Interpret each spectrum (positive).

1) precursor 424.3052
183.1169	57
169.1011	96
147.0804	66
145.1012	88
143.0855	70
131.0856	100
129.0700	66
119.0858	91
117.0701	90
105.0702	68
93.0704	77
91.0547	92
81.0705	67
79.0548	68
Ion C24H42NO5+, likely [M+NH4]+ of C24H38O5; structure open. RT = 605 s.
Peaks: 79.0548: C6H7+; 81.0705: C6H9+; 91.0547: C7H7+; 93.0704: C7H9+; 105.0702: C8H9+; 117.0701: C9H9+; 119.0858: C9H11+; 129.0700: C10H9+; 131.0856: C10H11+; 143.0855: C11H11+; 145.1012: C11H13+; 147.0804: C10H11O+; 169.1011: C13H13+; 183.1169: C14H15+

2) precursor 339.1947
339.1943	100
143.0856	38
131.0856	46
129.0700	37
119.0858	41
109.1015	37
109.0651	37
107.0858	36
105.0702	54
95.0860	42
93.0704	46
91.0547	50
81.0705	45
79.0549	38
The ion is C22H27O3+. RT = 609 s.
Peaks: 79.0549: C6H7+; 81.0705: C6H9+; 91.0547: C7H7+; 93.0704: C7H9+; 95.0860: C7H11+; 105.0702: C8H9+; 107.0858: C8H11+; 109.0651: C7H9O+; 109.1015: C8H13+; 119.0858: C9H11+; 129.0700: C10H9+; 131.0856: C10H11+; 143.0856: C11H11+; 339.1943: C22H27O3+ precursor

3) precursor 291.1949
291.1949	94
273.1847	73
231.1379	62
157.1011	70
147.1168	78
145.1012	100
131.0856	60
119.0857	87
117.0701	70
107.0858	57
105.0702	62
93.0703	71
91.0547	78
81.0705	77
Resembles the [M+H-H2O]+ spectrum of FA 18:4+1O (CCC=CCC1C(=O)C=CC1CCCCCCCC(=O)O, m/z 275.2006); the precursor differs by +O. That gives C18H27O3+. The scaffold is a hypothesis. RT = 609 s.
Peaks: 81.0705: C6H9+; 91.0547: C7H7+; 93.0703: C7H9+; 105.0702: C8H9+; 107.0858: C8H11+; 117.0701: C9H9+; 119.0857: C9H11+; 131.0856: C10H11+; 145.1012: C11H13+; 147.1168: C11H15+; 157.1011: C12H13+; 273.1847: C18H25O2+; 291.1949: C18H27O3+ precursor

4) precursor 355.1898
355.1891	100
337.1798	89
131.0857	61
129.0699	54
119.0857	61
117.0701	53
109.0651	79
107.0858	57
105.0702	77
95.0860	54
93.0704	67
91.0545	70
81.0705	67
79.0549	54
The ion is C22H27O4+. RT = 610 s.
Peaks: 79.0549: C6H7+; 81.0705: C6H9+; 91.0545: C7H7+; 93.0704: C7H9+; 95.0860: C7H11+; 105.0702: C8H9+; 107.0858: C8H11+; 109.0651: C7H9O+; 117.0701: C9H9+; 119.0857: C9H11+; 129.0699: C10H9+; 131.0857: C10H11+; 337.1798: C22H25O3+; 355.1891: C22H27O4+ precursor

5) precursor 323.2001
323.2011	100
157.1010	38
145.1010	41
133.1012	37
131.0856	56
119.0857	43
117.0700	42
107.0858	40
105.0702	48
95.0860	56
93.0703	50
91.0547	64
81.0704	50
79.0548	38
The ion is C22H27O2+. RT = 613 s.
Peaks: 79.0548: C6H7+; 81.0704: C6H9+; 91.0547: C7H7+; 93.0703: C7H9+; 95.0860: C7H11+; 105.0702: C8H9+; 107.0858: C8H11+; 117.0700: C9H9+; 119.0857: C9H11+; 131.0856: C10H11+; 145.1010: C11H13+; 157.1010: C12H13+; 323.2011: C22H27O2+ precursor

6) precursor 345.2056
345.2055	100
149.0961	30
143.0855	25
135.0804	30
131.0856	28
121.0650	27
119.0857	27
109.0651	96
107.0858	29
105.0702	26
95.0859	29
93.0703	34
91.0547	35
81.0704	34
The ion is C21H29O4+. RT = 613 s.
Peaks: 81.0704: C6H9+; 91.0547: C7H7+; 93.0703: C7H9+; 95.0859: C7H11+; 105.0702: C8H9+; 107.0858: C8H11+; 109.0651: C7H9O+; 119.0857: C9H11+; 121.0650: C8H9O+; 131.0856: C10H11+; 135.0804: C9H11O+; 143.0855: C11H11+; 149.0961: C10H13O+; 345.2055: C21H29O4+ precursor

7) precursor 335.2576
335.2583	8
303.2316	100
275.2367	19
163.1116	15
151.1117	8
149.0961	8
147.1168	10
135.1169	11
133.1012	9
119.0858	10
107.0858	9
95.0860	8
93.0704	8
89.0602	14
Ion C21H35O3+, likely [M+H]+ of C21H34O3; structure open. RT = 617 s.
Peaks: 93.0704: C7H9+; 95.0860: C7H11+; 107.0858: C8H11+; 119.0858: C9H11+; 135.1169: C10H15+; 147.1168: C11H15+; 149.0961: C10H13O+; 151.1117: C10H15O+; 163.1116: C11H15O+; 275.2367: C19H31O+; 303.2316: C20H31O2+; 335.2583: C21H35O3+ precursor

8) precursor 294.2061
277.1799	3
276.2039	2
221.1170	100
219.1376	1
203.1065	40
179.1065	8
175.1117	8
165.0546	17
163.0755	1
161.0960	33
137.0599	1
The ion is C17H28NO3+. RT = 618 s.
Peaks: 161.0960: C11H13O+; 165.0546: C9H9O3+; 175.1117: C12H15O+; 179.1065: C11H15O2+; 221.1170: C13H17O3+

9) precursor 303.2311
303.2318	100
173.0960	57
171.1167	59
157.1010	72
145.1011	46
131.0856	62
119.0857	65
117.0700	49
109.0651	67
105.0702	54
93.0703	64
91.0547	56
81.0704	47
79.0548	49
The ion is C20H31O2+. RT = 622 s.
Peaks: 79.0548: C6H7+; 81.0704: C6H9+; 91.0547: C7H7+; 93.0703: C7H9+; 105.0702: C8H9+; 109.0651: C7H9O+; 117.0700: C9H9+; 119.0857: C9H11+; 131.0856: C10H11+; 145.1011: C11H13+; 157.1010: C12H13+; 171.1167: C13H15+; 173.0960: C12H13O+; 303.2318: C20H31O2+ precursor

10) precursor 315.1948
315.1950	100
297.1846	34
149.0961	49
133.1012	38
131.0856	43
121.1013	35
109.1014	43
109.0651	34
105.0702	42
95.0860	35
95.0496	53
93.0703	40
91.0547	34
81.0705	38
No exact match. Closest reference: 9-hydroxy-1,4a-dimethyl-7-propan-2-yl-2,3,4,9,10,10a-hexahydrophenanthrene-1-carboxylic acid, CC(C)c1ccc2c(c1)C(O)CC1C(C)(C(=O)O)CCCC21C ([M+H]+ 317.2111), shifted by -2.0157 (-H2). Formula C20H26O3, [M+H]+. The scaffold is a hypothesis. RT = 623 s.
Peaks: 81.0705: C6H9+; 91.0547: C7H7+; 93.0703: C7H9+; 95.0496: C6H7O+; 95.0860: C7H11+; 105.0702: C8H9+; 109.1014: C8H13+; 131.0856: C10H11+; 149.0961: C10H13O+; 315.1950: C20H27O3+ precursor

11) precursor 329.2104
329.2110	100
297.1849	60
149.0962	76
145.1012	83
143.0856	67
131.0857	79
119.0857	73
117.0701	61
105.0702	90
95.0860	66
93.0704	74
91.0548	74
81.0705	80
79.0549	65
The ion is C21H29O3+. RT = 624 s.
Peaks: 79.0549: C6H7+; 81.0705: C6H9+; 91.0548: C7H7+; 93.0704: C7H9+; 95.0860: C7H11+; 105.0702: C8H9+; 117.0701: C9H9+; 119.0857: C9H11+; 131.0857: C10H11+; 143.0856: C11H11+; 145.1012: C11H13+; 149.0962: C10H13O+; 297.1849: C20H25O2+; 329.2110: C21H29O3+ precursor

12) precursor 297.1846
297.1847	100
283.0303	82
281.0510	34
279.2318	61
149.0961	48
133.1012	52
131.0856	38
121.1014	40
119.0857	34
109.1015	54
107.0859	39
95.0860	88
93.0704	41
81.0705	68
The ion is C20H25O2+. RT = 630 s.
Peaks: 81.0705: C6H9+; 93.0704: C7H9+; 95.0860: C7H11+; 107.0859: C8H11+; 109.1015: C8H13+; 119.0857: C9H11+; 131.0856: C10H11+; 149.0961: C10H13O+; 297.1847: C20H25O2+ precursor

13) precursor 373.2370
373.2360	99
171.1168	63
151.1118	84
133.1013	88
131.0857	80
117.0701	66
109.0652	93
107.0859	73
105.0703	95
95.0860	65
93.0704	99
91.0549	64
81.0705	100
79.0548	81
Ion C23H33O4+, likely [M+H]+ of C23H32O4; structure open. RT = 632 s.
Peaks: 79.0548: C6H7+; 81.0705: C6H9+; 91.0549: C7H7+; 93.0704: C7H9+; 95.0860: C7H11+; 105.0703: C8H9+; 107.0859: C8H11+; 109.0652: C7H9O+; 117.0701: C9H9+; 131.0857: C10H11+; 151.1118: C10H15O+; 171.1168: C13H15+; 373.2360: C23H33O4+ precursor
Ranked candidates for C23H32O4 [M+H]+: Prorenoate, CC12CCC(=O)C=C1C1CC1C1C2CCC2(C)C1CCC2(O)CCC(=O)O (0.16); CCC=CCC(O)C=CC=CCC=CC=CC(C=O)CC=CCCOC=O (0.06); other (0.78)

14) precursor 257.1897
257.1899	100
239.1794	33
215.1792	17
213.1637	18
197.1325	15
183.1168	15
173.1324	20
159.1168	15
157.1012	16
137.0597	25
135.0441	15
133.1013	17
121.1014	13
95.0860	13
The ion is C18H25O+. RT = 634 s.
Peaks: 95.0860: C7H11+; 157.1012: C12H13+; 159.1168: C12H15+; 173.1324: C13H17+; 183.1168: C14H15+; 197.1325: C15H17+; 213.1637: C16H21+; 215.1792: C16H23+; 239.1794: C18H23+; 257.1899: C18H25O+ precursor

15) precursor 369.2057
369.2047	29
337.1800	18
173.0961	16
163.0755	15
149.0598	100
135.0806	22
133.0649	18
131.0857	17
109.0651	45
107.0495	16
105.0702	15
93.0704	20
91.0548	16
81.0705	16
The ion is C23H29O4+. RT = 642 s.
Peaks: 81.0705: C6H9+; 91.0548: C7H7+; 93.0704: C7H9+; 105.0702: C8H9+; 107.0495: C7H7O+; 109.0651: C7H9O+; 131.0857: C10H11+; 133.0649: C9H9O+; 135.0806: C9H11O+; 149.0598: C9H9O2+; 163.0755: C10H11O2+; 173.0961: C12H13O+; 337.1800: C22H25O3+; 369.2047: C23H29O4+ precursor

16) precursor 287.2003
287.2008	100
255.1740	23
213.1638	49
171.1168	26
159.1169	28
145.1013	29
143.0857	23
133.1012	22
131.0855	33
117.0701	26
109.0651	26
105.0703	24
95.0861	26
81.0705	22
The ion is C19H27O2+. RT = 647 s.
Peaks: 81.0705: C6H9+; 95.0861: C7H11+; 105.0703: C8H9+; 109.0651: C7H9O+; 117.0701: C9H9+; 131.0855: C10H11+; 143.0857: C11H11+; 145.1013: C11H13+; 159.1169: C12H15+; 171.1168: C13H15+; 213.1638: C16H21+; 255.1740: C18H23O+; 287.2008: C19H27O2+ precursor

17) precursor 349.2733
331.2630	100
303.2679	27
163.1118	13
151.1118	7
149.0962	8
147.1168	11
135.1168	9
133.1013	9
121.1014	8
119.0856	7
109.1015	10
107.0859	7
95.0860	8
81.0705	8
The ion is C22H37O3+. RT = 650 s.
Peaks: 81.0705: C6H9+; 95.0860: C7H11+; 107.0859: C8H11+; 109.1015: C8H13+; 119.0856: C9H11+; 135.1168: C10H15+; 147.1168: C11H15+; 149.0962: C10H13O+; 151.1118: C10H15O+; 163.1118: C11H15O+; 303.2679: C21H35O+; 331.2630: C22H35O2+
Ranked candidates for C22H36O3 [M+H]+: CC=Cc1oc(CCCCCCCCCCCCC(=O)O)c(C)c1C (in silico) (0.06); CCCC=Cc1oc(CCCCCCCCCCC(=O)O)c(C)c1C (0.06); other (0.88)

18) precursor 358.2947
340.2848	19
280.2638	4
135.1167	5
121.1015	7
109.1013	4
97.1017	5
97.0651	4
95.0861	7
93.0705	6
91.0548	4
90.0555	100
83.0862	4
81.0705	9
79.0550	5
The ion is C20H40NO4+. RT = 652 s.
Peaks: 79.0550: C6H7+; 81.0705: C6H9+; 90.0555: C3H8NO2+; 91.0548: C7H7+; 93.0705: C7H9+; 95.0861: C7H11+; 97.0651: C6H9O+; 97.1017: C7H13+; 109.1013: C8H13+; 135.1167: C10H15+; 280.2638: C18H34NO+; 340.2848: C20H38NO3+

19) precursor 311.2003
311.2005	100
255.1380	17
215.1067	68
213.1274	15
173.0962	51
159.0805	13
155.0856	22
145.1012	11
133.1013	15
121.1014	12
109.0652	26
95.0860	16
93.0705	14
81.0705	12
The ion is C21H27O2+. RT = 654 s.
Peaks: 81.0705: C6H9+; 93.0705: C7H9+; 95.0860: C7H11+; 109.0652: C7H9O+; 145.1012: C11H13+; 155.0856: C12H11+; 159.0805: C11H11O+; 173.0962: C12H13O+; 213.1274: C15H17O+; 215.1067: C14H15O2+; 255.1380: C17H19O2+; 311.2005: C21H27O2+ precursor

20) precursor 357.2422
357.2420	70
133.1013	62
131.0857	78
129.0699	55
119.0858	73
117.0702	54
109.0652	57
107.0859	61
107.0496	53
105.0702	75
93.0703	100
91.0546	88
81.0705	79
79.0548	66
Level 3: related to the [M+H]+ ion of 4-Androsten-11beta-ol-3,17-dione, CC12CC(O)C3C(CCC4=CC(=O)CCC43C)C1CCC2=O, with +C4H6 (+54.0470 Da). Formula C23H32O3, [M+H]+. The scaffold is a hypothesis. RT = 655 s.
Peaks: 79.0548: C6H7+; 81.0705: C6H9+; 91.0546: C7H7+; 93.0703: C7H9+; 105.0702: C8H9+; 107.0496: C7H7O+; 107.0859: C8H11+; 109.0652: C7H9O+; 117.0702: C9H9+; 119.0858: C9H11+; 129.0699: C10H9+; 131.0857: C10H11+; 357.2420: C23H33O3+ precursor

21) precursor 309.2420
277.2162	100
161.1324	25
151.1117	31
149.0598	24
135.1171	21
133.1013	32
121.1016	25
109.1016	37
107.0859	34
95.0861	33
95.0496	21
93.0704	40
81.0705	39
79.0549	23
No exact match. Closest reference: FA 18:3;O ([M+H]+ 295.2268), shifted by +14.0157 (+CH2). Formula C19H32O3, [M+H]+. The scaffold is a hypothesis. RT = 658 s.
Peaks: 79.0549: C6H7+; 81.0705: C6H9+; 93.0704: C7H9+; 95.0496: C6H7O+; 95.0861: C7H11+; 107.0859: C8H11+; 109.1016: C8H13+; 135.1171: C10H15+; 151.1117: C10H15O+; 161.1324: C12H17+; 277.2162: C18H29O2+

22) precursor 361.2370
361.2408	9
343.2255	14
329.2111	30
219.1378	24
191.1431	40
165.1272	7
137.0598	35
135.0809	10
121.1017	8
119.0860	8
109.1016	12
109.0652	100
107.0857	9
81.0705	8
The ion is C22H33O4+. RT = 659 s.
Peaks: 81.0705: C6H9+; 107.0857: C8H11+; 109.0652: C7H9O+; 109.1016: C8H13+; 119.0860: C9H11+; 135.0809: C9H11O+; 137.0598: C8H9O2+; 165.1272: C11H17O+; 191.1431: C13H19O+; 219.1378: C14H19O2+; 329.2111: C21H29O3+; 361.2408: C22H33O4+ precursor

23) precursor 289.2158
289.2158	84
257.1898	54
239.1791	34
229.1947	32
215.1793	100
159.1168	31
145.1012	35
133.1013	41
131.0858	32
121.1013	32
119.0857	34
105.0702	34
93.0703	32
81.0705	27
The ion is C19H29O2+. RT = 660 s.
Peaks: 81.0705: C6H9+; 93.0703: C7H9+; 105.0702: C8H9+; 119.0857: C9H11+; 131.0858: C10H11+; 145.1012: C11H13+; 159.1168: C12H15+; 215.1793: C16H23+; 229.1947: C17H25+; 239.1791: C18H23+; 257.1898: C18H25O+; 289.2158: C19H29O2+ precursor

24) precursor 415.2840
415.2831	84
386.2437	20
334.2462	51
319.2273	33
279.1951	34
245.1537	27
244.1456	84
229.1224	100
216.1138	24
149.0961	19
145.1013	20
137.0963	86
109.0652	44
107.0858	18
The ion is C26H39O4+. RT = 663 s.
Peaks: 107.0858: C8H11+; 109.0652: C7H9O+; 137.0963: C9H13O+; 145.1013: C11H13+; 149.0961: C10H13O+; 216.1138: C14H16O2+•; 229.1224: C15H17O2+; 244.1456: C16H20O2+•; 245.1537: C16H21O2+; 279.1951: C17H27O3+; 319.2273: C20H31O3+; 415.2831: C26H39O4+ precursor

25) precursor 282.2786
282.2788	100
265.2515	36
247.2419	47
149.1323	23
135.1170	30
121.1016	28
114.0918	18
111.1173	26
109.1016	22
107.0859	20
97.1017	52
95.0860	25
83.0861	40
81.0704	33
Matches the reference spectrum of FA 18:1 amide: C18H35NO, ion [M+H]+. The chain is known only by its carbons and double bonds. RT = 669 s.
Peaks: 81.0704: C6H9+; 83.0861: C6H11+; 95.0860: C7H11+; 97.1017: C7H13+; 107.0859: C8H11+; 109.1016: C8H13+; 111.1173: C8H15+; 114.0918: C6H12NO+; 135.1170: C10H15+; 149.1323: C11H17+; 247.2419: C18H31+; 282.2788: C18H36NO+ precursor

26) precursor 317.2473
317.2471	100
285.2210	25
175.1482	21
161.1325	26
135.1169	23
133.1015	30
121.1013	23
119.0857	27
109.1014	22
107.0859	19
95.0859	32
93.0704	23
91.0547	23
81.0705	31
The ion is C21H33O2+. RT = 673 s.
Peaks: 81.0705: C6H9+; 91.0547: C7H7+; 93.0704: C7H9+; 95.0859: C7H11+; 107.0859: C8H11+; 109.1014: C8H13+; 119.0857: C9H11+; 135.1169: C10H15+; 161.1325: C12H17+; 175.1482: C13H19+; 285.2210: C20H29O+; 317.2471: C21H33O2+ precursor

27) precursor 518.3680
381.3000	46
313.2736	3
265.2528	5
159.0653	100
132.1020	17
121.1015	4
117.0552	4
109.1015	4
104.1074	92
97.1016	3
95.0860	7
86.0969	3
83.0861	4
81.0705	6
The ion is C27H52NO8+. RT = 676 s.
Peaks: 81.0705: C6H9+; 83.0861: C6H11+; 95.0860: C7H11+; 159.0653: C7H11O4+; 265.2528: C18H33O+; 381.3000: C23H41O4+

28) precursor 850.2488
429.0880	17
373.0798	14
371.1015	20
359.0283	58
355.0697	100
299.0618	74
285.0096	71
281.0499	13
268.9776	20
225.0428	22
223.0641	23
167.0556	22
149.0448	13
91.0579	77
Not annotated. RT = 684 s

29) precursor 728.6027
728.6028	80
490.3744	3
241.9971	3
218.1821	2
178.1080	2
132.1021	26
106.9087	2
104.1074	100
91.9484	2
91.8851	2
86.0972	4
Ion formula probably C42H82NO8+. RT = 723 s.
Peaks: 86.0972: C5H12N+; 104.1074: C5H14NO+; 132.1021: C6H14NO2+; 728.6028: C42H82NO8+ precursor

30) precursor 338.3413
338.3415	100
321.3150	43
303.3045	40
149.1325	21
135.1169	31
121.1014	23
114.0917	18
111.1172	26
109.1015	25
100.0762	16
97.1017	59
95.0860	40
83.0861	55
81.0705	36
Ion C22H44NO+, likely [M+H]+ of C22H43NO; structure open. RT = 744 s.
Peaks: 81.0705: C6H9+; 83.0861: C6H11+; 95.0860: C7H11+; 97.1017: C7H13+; 100.0762: C5H10NO+; 109.1015: C8H13+; 111.1172: C8H15+; 114.0917: C6H12NO+; 135.1169: C10H15+; 149.1325: C11H17+; 303.3045: C22H39+; 321.3150: C22H41O+; 338.3415: C22H44NO+ precursor

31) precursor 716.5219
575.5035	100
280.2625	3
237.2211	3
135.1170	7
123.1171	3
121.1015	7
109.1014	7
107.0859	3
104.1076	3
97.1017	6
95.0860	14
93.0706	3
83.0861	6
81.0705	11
phosphatidylethanolamine; PE 34:2; C39H74NO8P; [M+H]+. Only the total of carbons and double bonds is known. RT = 783 s.
Peaks: 81.0705: C6H9+; 83.0861: C6H11+; 95.0860: C7H11+; 97.1017: C7H13+; 109.1014: C8H13+; 135.1170: C10H15+; 575.5035: C37H67O4+

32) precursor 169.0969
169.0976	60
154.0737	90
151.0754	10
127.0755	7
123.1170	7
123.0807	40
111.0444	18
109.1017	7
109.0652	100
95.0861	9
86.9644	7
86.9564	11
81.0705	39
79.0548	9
The ion is C8H13N2O2+. RT = 808 s.
Peaks: 79.0548: C6H7+; 81.0705: C6H9+; 95.0861: C7H11+; 109.0652: C7H9O+; 111.0444: C6H7O2+; 127.0755: C7H11O2+; 154.0737: C7H10N2O2+•; 169.0976: C8H13N2O2+ precursor

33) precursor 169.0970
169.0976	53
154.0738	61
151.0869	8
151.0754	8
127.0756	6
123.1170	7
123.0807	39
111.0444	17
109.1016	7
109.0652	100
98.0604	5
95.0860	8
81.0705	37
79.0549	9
The ion is C8H13N2O2+. RT = 829 s.
Peaks: 79.0549: C6H7+; 81.0705: C6H9+; 95.0860: C7H11+; 98.0604: C5H8NO+; 109.0652: C7H9O+; 111.0444: C6H7O2+; 127.0756: C7H11O2+; 151.0869: C8H11N2O+; 154.0738: C7H10N2O2+•; 169.0976: C8H13N2O2+ precursor

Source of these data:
Source given for the study: environmental samples
Acquired on: Q Exactive
Extract: PPL solid-phase extraction
Material: seawater dissolved organic matter
Data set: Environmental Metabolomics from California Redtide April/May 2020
